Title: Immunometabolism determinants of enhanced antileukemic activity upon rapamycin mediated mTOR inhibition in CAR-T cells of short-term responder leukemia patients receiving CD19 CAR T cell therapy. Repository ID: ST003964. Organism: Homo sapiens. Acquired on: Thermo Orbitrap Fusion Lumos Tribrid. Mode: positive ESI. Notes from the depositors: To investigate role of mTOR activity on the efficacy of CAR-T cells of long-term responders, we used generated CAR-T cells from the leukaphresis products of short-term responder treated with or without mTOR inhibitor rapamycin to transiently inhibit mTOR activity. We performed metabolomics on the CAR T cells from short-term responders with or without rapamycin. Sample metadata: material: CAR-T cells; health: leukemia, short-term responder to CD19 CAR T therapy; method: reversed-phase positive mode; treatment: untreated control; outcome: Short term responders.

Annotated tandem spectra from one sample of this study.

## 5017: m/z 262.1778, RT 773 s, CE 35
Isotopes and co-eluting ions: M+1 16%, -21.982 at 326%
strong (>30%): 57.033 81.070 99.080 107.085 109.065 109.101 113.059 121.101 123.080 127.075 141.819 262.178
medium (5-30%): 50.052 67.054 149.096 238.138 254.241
Ion formula C14H25NNaO2+; adduct and structure open. This ion alone may not settle the call.
Peak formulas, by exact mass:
  57.033 C3H5O+
  67.054 C5H7+
  81.070 C6H9+
  99.080 C6H11O+
  107.085 C8H11+
  109.065 C7H9O+
  109.101 C8H13+
  113.059 C6H9O2+
  121.101 C9H13+
  123.080 C8H11O+
  127.075 C7H11O2+
  149.096 C10H13O+
  262.178 C14H25NNaO2+ precursor

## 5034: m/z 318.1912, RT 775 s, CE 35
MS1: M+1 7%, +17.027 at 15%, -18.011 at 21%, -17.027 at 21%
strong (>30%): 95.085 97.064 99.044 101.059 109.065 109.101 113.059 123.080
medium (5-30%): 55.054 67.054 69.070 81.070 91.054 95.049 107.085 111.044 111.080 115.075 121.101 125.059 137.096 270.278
Best ion formula, uncertain: C15H28NO6+.
Peak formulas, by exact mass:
  55.054 C4H7+
  67.054 C5H7+
  69.070 C5H9+
  81.070 C6H9+
  91.054 C7H7+
  95.049 C6H7O+
  95.085 C7H11+
  97.064 C6H9O+
  99.044 C5H7O2+
  101.059 C5H9O2+
  107.085 C8H11+
  109.065 C7H9O+
  109.101 C8H13+
  111.044 C6H7O2+
  111.080 C7H11O+
  113.059 C6H9O2+
  115.075 C6H11O2+
  121.101 C9H13+
  123.080 C8H11O+
  125.059 C7H9O2+
  137.096 C9H13O+

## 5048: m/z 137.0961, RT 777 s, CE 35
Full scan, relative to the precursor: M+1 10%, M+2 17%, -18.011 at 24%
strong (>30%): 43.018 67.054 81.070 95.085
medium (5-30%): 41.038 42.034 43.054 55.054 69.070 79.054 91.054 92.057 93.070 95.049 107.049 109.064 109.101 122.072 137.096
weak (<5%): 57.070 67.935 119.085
Ion formula C9H13O+; adduct and structure open.
Peak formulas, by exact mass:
  41.038 C3H5+
  43.018 C2H3O+
  43.054 C3H7+
  55.054 C4H7+
  67.054 C5H7+
  69.070 C5H9+
  79.054 C6H7+
  81.070 C6H9+
  91.054 C7H7+
  93.070 C7H9+
  95.049 C6H7O+
  95.085 C7H11+
  107.049 C7H7O+
  109.064 C7H9O+
  109.101 C8H13+
  119.085 C9H11+
  122.072 C8H10O+•
  137.096 C9H13O+ precursor

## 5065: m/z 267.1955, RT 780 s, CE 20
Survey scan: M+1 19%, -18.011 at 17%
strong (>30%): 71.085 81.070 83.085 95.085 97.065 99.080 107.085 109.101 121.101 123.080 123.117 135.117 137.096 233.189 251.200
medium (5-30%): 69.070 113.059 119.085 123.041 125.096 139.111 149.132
Best ion formula, uncertain: C16H27O3+.
Peak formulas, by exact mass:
  69.070 C5H9+
  71.085 C5H11+
  81.070 C6H9+
  83.085 C6H11+
  95.085 C7H11+
  97.065 C6H9O+
  99.080 C6H11O+
  107.085 C8H11+
  109.101 C8H13+
  113.059 C6H9O2+
  119.085 C9H11+
  121.101 C9H13+
  123.080 C8H11O+
  123.117 C9H15+
  125.096 C8H13O+
  135.117 C10H15+
  137.096 C9H13O+
  139.111 C9H15O+
  149.132 C11H17+

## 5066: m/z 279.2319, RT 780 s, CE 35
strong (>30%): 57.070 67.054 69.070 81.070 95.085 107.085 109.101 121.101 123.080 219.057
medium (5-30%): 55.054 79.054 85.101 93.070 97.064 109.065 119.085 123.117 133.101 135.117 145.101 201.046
Ion formula C18H31O2+; adduct and structure open.
Peak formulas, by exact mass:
  55.054 C4H7+
  57.070 C4H9+
  67.054 C5H7+
  69.070 C5H9+
  79.054 C6H7+
  81.070 C6H9+
  85.101 C6H13+
  93.070 C7H9+
  95.085 C7H11+
  97.064 C6H9O+
  107.085 C8H11+
  109.065 C7H9O+
  109.101 C8H13+
  119.085 C9H11+
  121.101 C9H13+
  123.080 C8H11O+
  123.117 C9H15+
  133.101 C10H13+
  135.117 C10H15+
  145.101 C11H13+

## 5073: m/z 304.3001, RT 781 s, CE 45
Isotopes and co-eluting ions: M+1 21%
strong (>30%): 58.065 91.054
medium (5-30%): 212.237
[M]+ of C21H38N: Benzododecinium, CCCCCCCCCCCC[N+](C)(C)Cc1ccccc1, or an isomer much like it. Class: Benzene and substituted derivatives.
Chance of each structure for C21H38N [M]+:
  97% Benzododecinium, CCCCCCCCCCCC[N+](C)(C)Cc1ccccc1
  3% none of these
Peak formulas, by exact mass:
  58.065 C3H8N+
  91.054 C7H7+
  212.237 C14H30N+

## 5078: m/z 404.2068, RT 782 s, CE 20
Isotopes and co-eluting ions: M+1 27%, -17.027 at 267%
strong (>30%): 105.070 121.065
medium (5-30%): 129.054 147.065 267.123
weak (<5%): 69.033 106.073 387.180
Likely formula C22H26O6 ([M+NH4]+, ion C22H30NO6+).
Chance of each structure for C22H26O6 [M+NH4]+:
  47% Cc1ccc(C2OC3COC(c4ccc(C)cc4)OC3C(C(O)CO)O2)cc1
  9% Cc1ccc(C2OCC(C(O)C(O)C3COC(c4ccc(C)cc4)O3)O2)cc1
  4% Cc1ccccc1C1OC2COC(c3ccccc3C)OC2C(C(O)CO)O1
  3% Cc1ccc(C2OCC(C3OC(c4ccc(C)cc4)OC3C(O)CO)O2)cc1
  37% none of these
Peak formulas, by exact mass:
  105.070 C8H9+
  121.065 C8H9O+
  129.054 C6H9O3+
  147.065 C6H11O4+
  267.123 C14H19O5+

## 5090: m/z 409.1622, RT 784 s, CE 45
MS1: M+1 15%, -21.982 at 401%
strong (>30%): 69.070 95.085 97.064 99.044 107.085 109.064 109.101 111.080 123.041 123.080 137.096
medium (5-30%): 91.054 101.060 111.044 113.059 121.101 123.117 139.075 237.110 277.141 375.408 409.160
Likely formula C22H26O6 ([M+Na]+, ion C22H26NaO6+). This ion alone may not settle the call.
Peak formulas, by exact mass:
  69.070 C5H9+
  91.054 C7H7+
  95.085 C7H11+
  97.064 C6H9O+
  99.044 C5H7O2+
  101.060 C5H9O2+
  107.085 C8H11+
  109.064 C7H9O+
  109.101 C8H13+
  111.044 C6H7O2+
  111.080 C7H11O+
  113.059 C6H9O2+
  121.101 C9H13+
  123.041 C5H8NaO2+
  123.080 C8H11O+
  123.117 C9H15+
  137.096 C9H13O+
  139.075 C8H11O2+
  237.110 C11H18NaO4+
  409.160 C22H26NaO6+ precursor

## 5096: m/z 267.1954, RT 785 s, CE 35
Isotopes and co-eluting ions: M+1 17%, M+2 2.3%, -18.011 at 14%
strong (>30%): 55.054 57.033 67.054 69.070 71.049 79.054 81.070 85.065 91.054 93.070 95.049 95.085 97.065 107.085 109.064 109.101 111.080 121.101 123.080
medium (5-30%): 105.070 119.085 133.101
Ion formula C16H27O3+; adduct and structure open.
Peak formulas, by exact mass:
  55.054 C4H7+
  57.033 C3H5O+
  67.054 C5H7+
  69.070 C5H9+
  71.049 C4H7O+
  79.054 C6H7+
  81.070 C6H9+
  85.065 C5H9O+
  91.054 C7H7+
  93.070 C7H9+
  95.049 C6H7O+
  95.085 C7H11+
  97.065 C6H9O+
  105.070 C8H9+
  107.085 C8H11+
  109.064 C7H9O+
  109.101 C8H13+
  111.080 C7H11O+
  119.085 C9H11+
  121.101 C9H13+
  123.080 C8H11O+
  133.101 C10H13+

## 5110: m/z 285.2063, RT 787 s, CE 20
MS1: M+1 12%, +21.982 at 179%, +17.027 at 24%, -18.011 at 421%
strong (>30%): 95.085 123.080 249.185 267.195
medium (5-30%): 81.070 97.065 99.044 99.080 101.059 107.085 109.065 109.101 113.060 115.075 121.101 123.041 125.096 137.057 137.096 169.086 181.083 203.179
Ion formula C16H29O4+; adduct and structure open.
Peak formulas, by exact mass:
  81.070 C6H9+
  95.085 C7H11+
  97.065 C6H9O+
  99.044 C5H7O2+
  99.080 C6H11O+
  101.059 C5H9O2+
  107.085 C8H11+
  109.065 C7H9O+
  109.101 C8H13+
  113.060 C6H9O2+
  115.075 C6H11O2+
  121.101 C9H13+
  123.080 C8H11O+
  125.096 C8H13O+
  137.096 C9H13O+
  169.086 C9H13O3+
  203.179 C15H23+
  249.185 C16H25O2+
  267.195 C16H27O3+

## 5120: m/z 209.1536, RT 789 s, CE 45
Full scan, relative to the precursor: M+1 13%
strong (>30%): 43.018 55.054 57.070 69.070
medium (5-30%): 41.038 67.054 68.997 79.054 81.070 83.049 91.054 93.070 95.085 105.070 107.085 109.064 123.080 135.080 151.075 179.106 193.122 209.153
Ion formula C13H21O2+; adduct and structure open.
Peak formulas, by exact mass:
  41.038 C3H5+
  43.018 C2H3O+
  55.054 C4H7+
  57.070 C4H9+
  67.054 C5H7+
  68.997 C3HO2+
  69.070 C5H9+
  79.054 C6H7+
  81.070 C6H9+
  83.049 C5H7O+
  91.054 C7H7+
  93.070 C7H9+
  95.085 C7H11+
  105.070 C8H9+
  107.085 C8H11+
  109.064 C7H9O+
  123.080 C8H11O+
  135.080 C9H11O+
  151.075 C9H11O2+
  179.106 C11H15O2+
  193.122 C12H17O2+
  209.153 C13H21O2+ precursor

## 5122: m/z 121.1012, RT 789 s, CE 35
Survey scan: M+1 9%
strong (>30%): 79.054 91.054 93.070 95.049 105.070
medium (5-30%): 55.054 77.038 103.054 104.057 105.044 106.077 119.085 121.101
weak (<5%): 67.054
Ion formula C9H13+; adduct and structure open.
Peak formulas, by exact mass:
  55.054 C4H7+
  67.054 C5H7+
  77.038 C6H5+
  79.054 C6H7+
  91.054 C7H7+
  93.070 C7H9+
  105.070 C8H9+
  106.077 C8H10+•
  121.101 C9H13+ precursor

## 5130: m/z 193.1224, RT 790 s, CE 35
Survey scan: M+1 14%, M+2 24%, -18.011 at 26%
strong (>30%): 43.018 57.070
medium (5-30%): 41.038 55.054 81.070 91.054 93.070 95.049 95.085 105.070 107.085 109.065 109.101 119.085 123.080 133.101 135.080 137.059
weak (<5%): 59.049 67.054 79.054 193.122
Ion formula C12H17O2+; adduct and structure open. Possibly an in-source product of 5120.
Peak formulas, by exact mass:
  41.038 C3H5+
  43.018 C2H3O+
  55.054 C4H7+
  57.070 C4H9+
  59.049 C3H7O+
  67.054 C5H7+
  79.054 C6H7+
  81.070 C6H9+
  91.054 C7H7+
  93.070 C7H9+
  95.049 C6H7O+
  95.085 C7H11+
  105.070 C8H9+
  107.085 C8H11+
  109.065 C7H9O+
  109.101 C8H13+
  119.085 C9H11+
  123.080 C8H11O+
  133.101 C10H13+
  135.080 C9H11O+
  137.059 C8H9O2+
  193.122 C12H17O2+ precursor

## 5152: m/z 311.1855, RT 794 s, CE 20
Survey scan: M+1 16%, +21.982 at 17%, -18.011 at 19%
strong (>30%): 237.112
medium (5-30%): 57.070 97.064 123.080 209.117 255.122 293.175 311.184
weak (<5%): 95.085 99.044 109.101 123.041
Likely formula C17H26O5 ([M+H]+, ion C17H27O5+).
Peak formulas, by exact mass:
  57.070 C4H9+
  97.064 C6H9O+
  123.080 C8H11O+
  209.117 C12H17O3+
  237.112 C13H17O4+
  255.122 C13H19O5+
  293.175 C17H25O4+
  311.184 C17H27O5+ precursor

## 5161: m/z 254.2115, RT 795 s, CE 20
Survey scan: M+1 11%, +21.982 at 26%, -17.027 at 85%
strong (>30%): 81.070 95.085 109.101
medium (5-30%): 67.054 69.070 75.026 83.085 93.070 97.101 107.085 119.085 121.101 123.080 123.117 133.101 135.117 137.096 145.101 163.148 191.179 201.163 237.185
Ion formula C15H28NO2+; adduct and structure open.
Peak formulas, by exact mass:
  67.054 C5H7+
  69.070 C5H9+
  81.070 C6H9+
  83.085 C6H11+
  93.070 C7H9+
  95.085 C7H11+
  97.101 C7H13+
  107.085 C8H11+
  109.101 C8H13+
  119.085 C9H11+
  121.101 C9H13+
  123.080 C8H11O+
  123.117 C9H15+
  133.101 C10H13+
  135.117 C10H15+
  137.096 C9H13O+
  163.148 C12H19+
  191.179 C14H23+
  201.163 C15H21+
  237.185 C15H25O2+

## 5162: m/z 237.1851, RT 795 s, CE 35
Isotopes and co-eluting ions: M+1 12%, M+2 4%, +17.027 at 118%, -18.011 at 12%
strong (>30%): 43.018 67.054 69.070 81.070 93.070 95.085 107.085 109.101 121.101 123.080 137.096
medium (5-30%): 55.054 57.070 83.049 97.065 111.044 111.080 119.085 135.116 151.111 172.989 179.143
Ion formula C15H25O2+; adduct and structure open.
Peak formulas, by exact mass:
  43.018 C2H3O+
  55.054 C4H7+
  57.070 C4H9+
  67.054 C5H7+
  69.070 C5H9+
  81.070 C6H9+
  83.049 C5H7O+
  93.070 C7H9+
  95.085 C7H11+
  97.065 C6H9O+
  107.085 C8H11+
  109.101 C8H13+
  111.044 C6H7O2+
  111.080 C7H11O+
  119.085 C9H11+
  121.101 C9H13+
  123.080 C8H11O+
  135.116 C10H15+
  137.096 C9H13O+
  151.111 C10H15O+
  179.143 C12H19O+

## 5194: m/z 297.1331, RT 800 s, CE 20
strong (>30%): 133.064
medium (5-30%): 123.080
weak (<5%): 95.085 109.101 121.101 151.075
Ion formula C15H21O6+; adduct and structure open. Class: Benzene and substituted derivatives.
Peak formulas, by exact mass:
  123.080 C8H11O+
  133.064 C9H9O+

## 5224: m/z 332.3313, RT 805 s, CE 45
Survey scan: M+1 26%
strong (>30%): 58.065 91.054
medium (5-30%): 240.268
[M]+ of C23H42N: Benzyl-dimethyl-tetradecylammonium, CCCCCCCCCCCCCC[N+](C)(C)Cc1ccccc1, or an isomer much like it. Class: Benzene and substituted derivatives.
Chance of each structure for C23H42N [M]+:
  96% Benzyl-dimethyl-tetradecylammonium, CCCCCCCCCCCCCC[N+](C)(C)Cc1ccccc1
  4% none of these
Peak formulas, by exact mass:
  58.065 C3H8N+
  91.054 C7H7+
  240.268 C16H34N+

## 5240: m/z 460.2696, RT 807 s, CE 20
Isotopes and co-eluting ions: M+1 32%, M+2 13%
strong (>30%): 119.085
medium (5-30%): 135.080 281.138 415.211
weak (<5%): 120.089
Precursor ion composition C26H38NO6+; no structure assigned.
Peak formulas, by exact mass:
  119.085 C9H11+
  135.080 C9H11O+
  281.138 C15H21O5+
  415.211 C24H31O6+

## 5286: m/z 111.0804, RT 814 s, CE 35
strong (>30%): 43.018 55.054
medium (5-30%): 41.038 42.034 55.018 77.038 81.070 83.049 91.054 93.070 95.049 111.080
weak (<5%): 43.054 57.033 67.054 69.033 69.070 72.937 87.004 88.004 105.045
Likely formula C7H10O ([M+H]+, ion C7H11O+).
Peak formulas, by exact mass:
  41.038 C3H5+
  43.018 C2H3O+
  55.018 C3H3O+
  55.054 C4H7+
  69.033 C4H5O+
  69.070 C5H9+
  77.038 C6H5+
  81.070 C6H9+
  83.049 C5H7O+
  93.070 C7H9+
  95.049 C6H7O+
  111.080 C7H11O+ precursor
